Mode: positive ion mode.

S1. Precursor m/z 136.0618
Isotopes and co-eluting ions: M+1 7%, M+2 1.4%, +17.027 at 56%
94.0397:1 [C4H4N3+ (loss of CH2N2)]  118.0651:1  119.0350:2 [C5H3N4+ (loss of NH3)]
136.0618:100 [C5H6N5+ (precursor)]
ID: Ion formula C5H6N5+; adduct and structure open. Confidence 1.00. Observed at 0.1 min. Energy setting: 40.

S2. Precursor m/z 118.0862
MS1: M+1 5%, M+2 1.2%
55.0546:10 [C4H7+ (loss of CH5NO2)]  59.0605:1  72.0808:100 [C4H10N+ (loss of CH2O2)]
118.0863:3 [C5H12NO2+ (precursor)]
ID: Ion formula C5H12NO2+; adduct and structure open. Likely class: Carboxylic acids and derivatives. Confidence 1.00. Observed at 0.1 min. Energy setting: 40.

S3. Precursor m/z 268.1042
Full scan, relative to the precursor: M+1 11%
57.0338:1  136.0618:100 [C5H6N5+ (loss of C5H8O4)]  248.3036:1
ID: Ion formula C10H14N5O4+; adduct and structure open. Confidence 0.99. Observed at 0.1 min. Energy setting: 40.
Possible structures for C10H13N5O4 [M+H]+ (probability): 2-(hydroxymethyl)-5-(2-imino-1H-purin-9-yl)oxolane-3,4-diol, N=c1nc2c(c[nH]1)ncn2C1OC(CO)C(O)C1O, p=0.14; Adenosine, Nc1ncnc2c1ncn2C1OC(CO)C(O)C1O, p=0.07; 2-(6-aminopurin-9-yl)oxane-3,4,5-triol, Nc1ncnc2c1ncn2C1OCC(O)C(O)C1O, p=0.04; something else, p=0.75

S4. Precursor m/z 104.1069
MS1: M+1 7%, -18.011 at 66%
50.9311:1  58.0654:20 [C3H8N+ (loss of C2H6O)]  60.0810:17 [C3H10N+ (loss of C2H4O)]
75.9039:1  86.0599:2  87.0440:8
95.9164:1  104.1069:100 [C5H14NO+ (precursor)]
ID: Ion formula C5H14NO+; adduct and structure open. Likely class: Organonitrogen compounds. Confidence 1.00. Observed at 0.1 min. Energy setting: 40.

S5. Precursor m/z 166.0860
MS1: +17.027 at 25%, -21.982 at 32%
55.0608:7  59.9607:8  66.0297:7
120.0809:100 [C8H10N+ (loss of CH2O2)]  124.0866:12
ID: Likely formula C9H11NO2 ([M+H]+, ion C9H12NO2+). Confidence 0.93. Observed at 0.1 min. Energy setting: 40.
Possible structures for C9H11NO2 [M+H]+ (probability): Phenylalanine, NC(Cc1ccccc1)C(=O)O, p=0.30; something else, p=0.70

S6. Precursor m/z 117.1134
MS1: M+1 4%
59.0606:100 [C2H7N2+ (loss of C2H6N2)]  70.0652:7  71.0685:23
72.0809:12  100.0754:8
ID: Ion formula C4H13N4+; adduct and structure open. Likely class: Organonitrogen compounds. Confidence 1.00. Observed at 0.2 min. Energy setting: 40.

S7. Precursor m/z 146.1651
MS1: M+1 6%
58.0652:5 [C3H8N+ (loss of C4H12N2)]  72.0808:100 [C4H10N+ from *CCCCN]  75.0915:5 [C3H11N2+ (loss of C4H9N)]
84.0806:4  87.0438:4  100.0213:2
100.0750:4  112.1121:28  129.1384:13 [C7H17N2+ (loss of NH3)]
146.1654:8 [C7H20N3+ (precursor)]
ID: Putatively spermidine (C7H19N3, [M+H]+): NCCCCNCCCN Stereochemistry is not determined. Class: Organonitrogen compounds. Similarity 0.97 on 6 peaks. Observed at 0.3 min. Energy setting: 40.

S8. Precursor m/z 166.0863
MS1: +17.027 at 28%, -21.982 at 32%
120.0807:100 [C8H10N+ (loss of CH2O2)]  124.0869:13  124.9602:7
ID: Likely formula C9H11NO2 ([M+H]+, ion C9H12NO2+). Confidence 0.90. Observed at 0.6 min. Energy setting: 40.
Possible structures for C9H11NO2 [M+H]+ (probability): Phenylalanine, NC(Cc1ccccc1)C(=O)O, p=0.11; something else, p=0.89

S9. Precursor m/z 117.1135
57.0387:2  59.0606:100 [C2H7N2+ (loss of C2H6N2)]  70.0651:8
71.0684:27  72.0442:4  72.0808:15
76.0397:3  100.0756:11
ID: Ion formula C4H13N4+; adduct and structure open. Likely class: Organonitrogen compounds. Confidence 1.00. Observed at 0.9 min. Energy setting: 40.

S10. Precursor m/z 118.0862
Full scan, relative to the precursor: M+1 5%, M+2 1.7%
55.0545:8 [C4H7+ (loss of CH5NO2)]  59.0605:1  72.0808:100 [C4H10N+ (loss of CH2O2)]
118.0863:3 [C5H12NO2+ (precursor)]
ID: Ion formula C5H12NO2+; adduct and structure open. Likely class: Carboxylic acids and derivatives. Confidence 1.00. Observed at 0.9 min. Energy setting: 40.

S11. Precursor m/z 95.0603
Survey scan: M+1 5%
54.0342:100 [C3H4N+ (loss of C2H3N)]  60.0402:5  60.0653:5
63.0529:5  95.0602:8 [C5H7N2+ (precursor)]
ID: Ion formula C5H7N2+; adduct and structure open. Confidence 0.99. Observed at 1.0 min. Energy setting: 40.

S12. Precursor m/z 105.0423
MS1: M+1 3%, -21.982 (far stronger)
59.0732:38  64.0158:100 [C2H3NNa+ (loss of C2H3N)]  70.0319:35
ID: Ion formula C4H6N2Na+; adduct and structure open. Another ion of the same compound would help confirm this. Confidence 0.97. Observed at 1.0 min. Energy setting: 40.

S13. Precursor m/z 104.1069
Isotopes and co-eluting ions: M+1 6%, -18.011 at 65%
53.0763:1  57.0179:1  58.0654:17 [C3H8N+ (loss of C2H6O)]
60.0811:14 [C3H10N+ (loss of C2H4O)]  86.0600:3  87.0441:6
104.1069:100 [C5H14NO+ (precursor)]
ID: Ion formula C5H14NO+; adduct and structure open. Likely class: Organonitrogen compounds. Confidence 1.00. Observed at 1.2 min. Energy setting: 40.

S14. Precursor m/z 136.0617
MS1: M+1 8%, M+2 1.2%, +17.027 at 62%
54.0382:1  64.0687:1  94.0401:1 [C4H4N3+ (loss of CH2N2)]
119.0267:1  119.0349:2 [C5H3N4+ (loss of NH3)]  136.0617:100 [C5H6N5+ (precursor)]
ID: Ion formula C5H6N5+; adduct and structure open. Likely class: Imidazopyrimidines. Confidence 1.00. Observed at 1.3 min. Energy setting: 40.

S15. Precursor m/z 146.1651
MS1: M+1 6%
58.0653:5 [C3H8N+ (loss of C4H12N2)]  72.0808:100 [C4H10N+ from *CCCCN]  75.0915:5 [C3H11N2+ (loss of C4H9N)]
84.0806:4  86.0599:1  87.0441:3
100.0755:3  104.9923:1  112.1120:30
129.1386:11 [C7H17N2+ (loss of NH3)]  146.1651:7 [C7H20N3+ (precursor)]
ID: [M+H]+, C7H19N3, NCCCCNCCCN, spermidine [level 2]. Compound class: Organic nitrogen compounds / Organonitrogen compounds. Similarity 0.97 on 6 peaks. Observed at 1.4 min. Energy setting: 40.

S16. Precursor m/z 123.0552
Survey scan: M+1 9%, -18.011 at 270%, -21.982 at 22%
70.0125:2  79.0178:4 [C5H3O+ (loss of CH4N2)]  80.0493:9 [C5H6N+ (loss of HNCO)]
96.0443:3 [C5H6NO+ (loss of HCN)]  123.0552:100 [C6H7N2O+ (precursor)]
ID: Likely formula C6H6N2O ([M+H]+, ion C6H7N2O+). Confidence 0.98. Observed at 1.4 min. Energy setting: 40.
Possible structures for C6H6N2O [M+H]+ (probability): Nicotinamide, NC(=O)c1cccnc1, p=0.30; Isonicotinamide, NC(=O)c1ccncc1, p=0.30; something else, p=0.40

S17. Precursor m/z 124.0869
51.9321:1  82.9449:2  83.0602:5 [C4H7N2+ (loss of C2H3N)]
124.0869:100 [C6H10N3+ (precursor)]
ID: Ion formula C6H10N3+; adduct and structure open. Confidence 0.98. Observed at 1.8 min. Energy setting: 40.

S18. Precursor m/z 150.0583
56.0498:88 [C3H6N+ (loss of C2H6O2S)]  90.0920:49 [C4H12NO+ (loss of COS)]  104.0529:100 [C4H10NS+ (loss of CH2O2)]
131.8337:69
ID: Likely formula C5H11NO2S ([M+H]+, ion C5H12NO2S+). Likely class: Carboxylic acids and derivatives. Confidence 0.91. Observed at 1.8 min. Energy setting: 40.
Possible structures for C5H11NO2S [M+H]+ (probability): Methionine, CSCCC(N)C(=O)O, p=0.41; something else, p=0.59

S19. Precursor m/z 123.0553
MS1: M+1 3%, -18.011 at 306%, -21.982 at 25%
55.0178:1 [C3H3O+ (loss of C3H4N2)]  80.0492:8 [C5H6N+ (loss of HNCO)]  96.0442:3 [C5H6NO+ (loss of HCN)]
101.1193:1  123.0552:100 [C6H7N2O+ (precursor)]
ID: Likely formula C6H6N2O ([M+H]+, ion C6H7N2O+). Confidence 0.97. Observed at 2.1 min. Energy setting: 40.
Possible structures for C6H6N2O [M+H]+ (probability): Nicotinamide, NC(=O)c1cccnc1, p=0.48; Isonicotinamide, NC(=O)c1ccncc1, p=0.37; something else, p=0.15

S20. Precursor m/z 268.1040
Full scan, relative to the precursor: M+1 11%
51.9611:1  60.0547:1  99.8590:1
108.0482:1  136.0617:100 [C5H6N5+ (loss of C5H8O4)]
ID: Ion formula C10H14N5O4+; adduct and structure open. Confidence 0.98. Observed at 2.1 min. Energy setting: 40.
Possible structures for C10H13N5O4 [M+H]+ (probability): 2-(hydroxymethyl)-5-(2-imino-1H-purin-9-yl)oxolane-3,4-diol, N=c1nc2c(c[nH]1)ncn2C1OC(CO)C(O)C1O, p=0.14; Adenosine, Nc1ncnc2c1ncn2C1OC(CO)C(O)C1O, p=0.08; 2-(6-aminopurin-9-yl)oxane-3,4,5-triol, Nc1ncnc2c1ncn2C1OCC(O)C(O)C1O, p=0.05; something else, p=0.73

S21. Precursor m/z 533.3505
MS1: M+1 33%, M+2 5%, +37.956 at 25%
59.0606:100 [C2H7N2+]  251.0490:1  307.1088:3
363.1714:2
ID: Ion formula C30H50N2O4P+; adduct and structure open. Another ion of the same compound would help confirm this. Confidence 0.96. Observed at 2.7 min. Energy setting: 40.

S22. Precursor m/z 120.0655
56.0497:63 [C3H6N+ (loss of CH2O2 + H2O)]  66.9256:11  74.0600:100 [C3H8NO+ (loss of CH2O2)]
102.0546:16 [C4H8NO2+ (loss of H2O)]
ID: Likely formula C4H9NO3 ([M+H]+, ion C4H10NO3+). Likely class: Carboxylic acids and derivatives. Confidence 1.00. Observed at 2.8 min. Energy setting: 40.
Possible structures for C4H9NO3 [M+H]+ (probability): threonine, CC(O)C(N)C(=O)O, p=0.16; something else, p=0.84

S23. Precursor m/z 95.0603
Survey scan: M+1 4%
52.9703:3  54.0342:100 [C3H4N+ (loss of C2H3N)]  73.0224:4
95.0604:5 [C5H7N2+ (precursor)]
ID: Ion formula C5H7N2+; adduct and structure open. Confidence 0.99. Observed at 2.8 min. Energy setting: 40.

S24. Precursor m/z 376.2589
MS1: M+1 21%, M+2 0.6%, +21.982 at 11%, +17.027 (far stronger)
57.0701:54 [C4H9+]  125.0707:2  126.0549:5 [C6H8NO2+]
191.1176:1  208.1440:3  209.1282:35 [C11H17N2O2+ (loss of C10H17NO)]
210.1120:5 [C11H16NO3+ (loss of C10H18N2)]  218.1287:11 [C12H16N3O+ (loss of C9H18O2)]  219.1123:5 [C12H15N2O2+ (loss of C9H19NO)]
274.1902:3  275.1755:18 [C16H23N2O2+ (loss of C5H11NO)]  292.2018:40 [C16H26N3O2+ (loss of C5H8O)]
293.1857:34 [C16H25N2O3+ (loss of C5H9N)]  302.1860:78 [C17H24N3O2+ (loss of C4H10O)]  343.2246:2
358.2484:5 [C21H32N3O2+ (loss of H2O)]  376.2590:100 [C21H34N3O3+ (precursor)]
ID: Ion formula C21H34N3O3+; adduct and structure open. Likely class: Benzene and substituted derivatives. Confidence 0.97. Observed at 2.9 min. Energy setting: 40.

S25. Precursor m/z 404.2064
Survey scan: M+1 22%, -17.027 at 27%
55.0545:1  57.0338:2  61.0286:2
69.0335:19 [C4H5O+]  71.0491:2  79.0542:1
81.0334:3  83.0491:7 [C5H7O+]  85.0284:5 [C4H5O2+]
87.0441:2  91.0389:1  93.0698:14 [C7H9+]
99.0442:2  105.0699:100 [C8H9+]  111.0439:6 [C6H7O2+]
119.0492:3  121.0648:53 [C8H9O+]  129.0546:5 [C6H9O3+]
147.0652:3
ID: Ion formula C22H30NO6+; adduct and structure open. Confidence 1.00. Observed at 3.0 min. Energy setting: 40.

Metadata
Organism or sample type: Homo sapiens
Acquired on: Thermo Q Exactive Plus Orbitrap
Clinical group: glioblastoma
Material: peripheral blood myeloid cells
This injection: treatment: PBMC; chromatography: HILIC; Water''s Xbridge amide (100 x 3mm, 3.5 um)
Study: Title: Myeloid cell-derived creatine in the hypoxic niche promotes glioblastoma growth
